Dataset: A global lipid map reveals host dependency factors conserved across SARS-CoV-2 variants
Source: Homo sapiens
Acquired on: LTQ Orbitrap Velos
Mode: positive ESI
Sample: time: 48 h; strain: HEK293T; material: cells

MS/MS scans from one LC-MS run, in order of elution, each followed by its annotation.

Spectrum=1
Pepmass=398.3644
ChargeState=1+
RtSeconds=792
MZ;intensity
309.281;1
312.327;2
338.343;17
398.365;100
Composition C24H48NO3+; not identified further. Class: Carboxylic acids and derivatives. Confidence 1.00.
Annotated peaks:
- 309.281 = C20H37O2+ loss of C4H11NO
- 312.327 = C20H42NO+ loss of C4H6O2
- 338.343 = C22H44NO+ loss of C2H4O2
- 398.365 = C24H48NO3+ (precursor)

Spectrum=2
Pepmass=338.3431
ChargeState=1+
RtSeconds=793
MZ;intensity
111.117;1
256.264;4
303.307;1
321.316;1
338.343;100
Composition C22H44NO+; not identified further. Confidence 0.99.
Chance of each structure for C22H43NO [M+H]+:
- N-cyclohexylhexadecanamide, CCCCCCCCCCCCCCCC(=O)NC1CCCCC1, p=14%
- none of these, p=86%
Annotated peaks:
- 111.117 = C8H15+
- 256.264 = C16H34NO+ loss of C6H10
- 303.307 = C22H39+ loss of H2O + NH3
- 321.316 = C22H41O+ loss of NH3
- 338.343 = C22H44NO+ (precursor)

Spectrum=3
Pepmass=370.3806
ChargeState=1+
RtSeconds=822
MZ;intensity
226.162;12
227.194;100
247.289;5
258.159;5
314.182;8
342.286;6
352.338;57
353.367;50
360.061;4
No confident match or formula.

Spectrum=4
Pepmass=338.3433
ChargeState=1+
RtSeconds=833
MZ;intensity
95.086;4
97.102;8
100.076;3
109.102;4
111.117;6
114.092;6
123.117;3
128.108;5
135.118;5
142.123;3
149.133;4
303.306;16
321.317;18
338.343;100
C22H43NO, seen as [M+H]+: FA 22:1 amide. Class: fatty acid amide.
Annotated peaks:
- 95.086 = C7H11+
- 97.102 = C7H13+
- 100.076 = C5H10NO+
- 109.102 = C8H13+
- 111.117 = C8H15+
- 114.092 = C6H12NO+
- 123.117 = C9H15+
- 128.108 = C7H14NO+
- 135.118 = C10H15+
- 142.123 = C8H16NO+ loss of C14H28
- 149.133 = C11H17+ loss of C11H27NO
- 303.306 = C22H39+ loss of H2O + NH3
- 321.317 = C22H41O+ loss of NH3
- 338.343 = C22H44NO+ (precursor)

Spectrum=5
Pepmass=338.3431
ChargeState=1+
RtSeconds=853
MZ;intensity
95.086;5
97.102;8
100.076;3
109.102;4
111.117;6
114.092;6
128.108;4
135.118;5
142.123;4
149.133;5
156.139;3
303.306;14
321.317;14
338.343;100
[M+H]+ of FA 22:1 amide, C22H43NO; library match, given at the level the spectrum supports. Class: fatty acid amide.
Annotated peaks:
- 95.086 = C7H11+
- 97.102 = C7H13+
- 100.076 = C5H10NO+
- 109.102 = C8H13+
- 111.117 = C8H15+
- 114.092 = C6H12NO+
- 128.108 = C7H14NO+
- 135.118 = C10H15+
- 142.123 = C8H16NO+ loss of C14H28
- 149.133 = C11H17+ loss of C11H27NO
- 156.139 = C9H18NO+ loss of C13H26
- 303.306 = C22H39+ loss of H2O + NH3
- 321.317 = C22H41O+ loss of NH3
- 338.343 = C22H44NO+ (precursor)

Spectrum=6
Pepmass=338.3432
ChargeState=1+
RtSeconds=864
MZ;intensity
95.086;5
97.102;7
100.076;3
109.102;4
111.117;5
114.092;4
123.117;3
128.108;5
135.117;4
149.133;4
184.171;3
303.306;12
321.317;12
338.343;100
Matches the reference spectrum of FA 22:1 amide: C22H43NO, ion [M+H]+. Belongs to fatty acid amide.
Annotated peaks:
- 95.086 = C7H11+
- 97.102 = C7H13+
- 100.076 = C5H10NO+
- 109.102 = C8H13+
- 111.117 = C8H15+
- 114.092 = C6H12NO+
- 123.117 = C9H15+
- 128.108 = C7H14NO+
- 135.117 = C10H15+
- 149.133 = C11H17+ loss of C11H27NO
- 184.171 = C11H22NO+ loss of C11H22
- 303.306 = C22H39+ loss of H2O + NH3
- 321.317 = C22H41O+ loss of NH3
- 338.343 = C22H44NO+ (precursor)

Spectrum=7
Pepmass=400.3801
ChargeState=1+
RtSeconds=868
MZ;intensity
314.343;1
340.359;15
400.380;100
Composition C24H50NO3+; not identified further. Confidence 0.99.
Annotated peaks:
- 314.343 = C20H44NO+ loss of C4H6O2
- 340.359 = C22H46NO+ loss of C2H4O2
- 400.380 = C24H50NO3+ (precursor)

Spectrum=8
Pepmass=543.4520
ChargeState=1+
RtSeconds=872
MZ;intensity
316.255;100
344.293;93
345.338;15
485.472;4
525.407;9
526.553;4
Unassigned.

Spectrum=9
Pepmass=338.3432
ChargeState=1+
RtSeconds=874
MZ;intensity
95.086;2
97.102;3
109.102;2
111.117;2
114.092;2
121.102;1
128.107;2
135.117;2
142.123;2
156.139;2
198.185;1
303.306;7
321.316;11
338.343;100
FA 22:1 amide, C22H43NO, [M+H]+ (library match). Compound class: fatty acid amide.
Annotated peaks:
- 95.086 = C7H11+
- 97.102 = C7H13+
- 109.102 = C8H13+
- 111.117 = C8H15+
- 114.092 = C6H12NO+
- 121.102 = C9H13+
- 128.107 = C7H14NO+
- 135.117 = C10H15+
- 142.123 = C8H16NO+ loss of C14H28
- 156.139 = C9H18NO+ loss of C13H26
- 198.185 = C12H24NO+ loss of C10H20
- 303.306 = C22H39+ loss of H2O + NH3
- 321.316 = C22H41O+ loss of NH3
- 338.343 = C22H44NO+ (precursor)

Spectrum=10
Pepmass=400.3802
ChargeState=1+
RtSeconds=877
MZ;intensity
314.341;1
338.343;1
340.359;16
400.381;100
Composition C24H50NO3+; not identified further. Confidence 0.99.
Annotated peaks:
- 338.343 = C22H44NO+ loss of C2H6O2
- 340.359 = C22H46NO+ loss of C2H4O2
- 400.381 = C24H50NO3+ (precursor)

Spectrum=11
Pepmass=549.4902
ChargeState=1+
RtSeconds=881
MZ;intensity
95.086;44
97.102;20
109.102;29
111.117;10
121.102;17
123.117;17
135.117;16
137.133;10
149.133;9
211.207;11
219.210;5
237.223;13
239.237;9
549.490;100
Composition C35H65O4+; not identified further. Class: Glycerolipids. Confidence 0.99.
Annotated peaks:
- 95.086 = C7H11+
- 97.102 = C7H13+
- 109.102 = C8H13+
- 111.117 = C8H15+
- 121.102 = C9H13+
- 123.117 = C9H15+
- 135.117 = C10H15+
- 137.133 = C10H17+
- 149.133 = C11H17+
- 211.207 = C14H27O+
- 237.223 = C16H29O+
- 239.237 = C16H31O+
- 549.490 = C35H65O4+ (precursor)

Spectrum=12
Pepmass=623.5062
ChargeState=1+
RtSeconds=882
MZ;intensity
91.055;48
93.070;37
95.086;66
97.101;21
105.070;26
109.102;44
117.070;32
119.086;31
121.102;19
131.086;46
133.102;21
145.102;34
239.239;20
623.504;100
Ion C41H67O4+, likely [M+H-H2O]+ of C41H68O5; structure open. Class: Glycerolipids. Confidence 0.96.
Annotated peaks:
- 91.055 = C7H7+
- 93.070 = C7H9+
- 95.086 = C7H11+
- 97.101 = C7H13+
- 105.070 = C8H9+
- 109.102 = C8H13+
- 117.070 = C9H9+
- 119.086 = C9H11+
- 121.102 = C9H13+
- 131.086 = C10H11+
- 133.102 = C10H13+
- 145.102 = C11H13+
- 239.239 = C16H31O+
- 623.504 = C41H67O4+ (precursor)
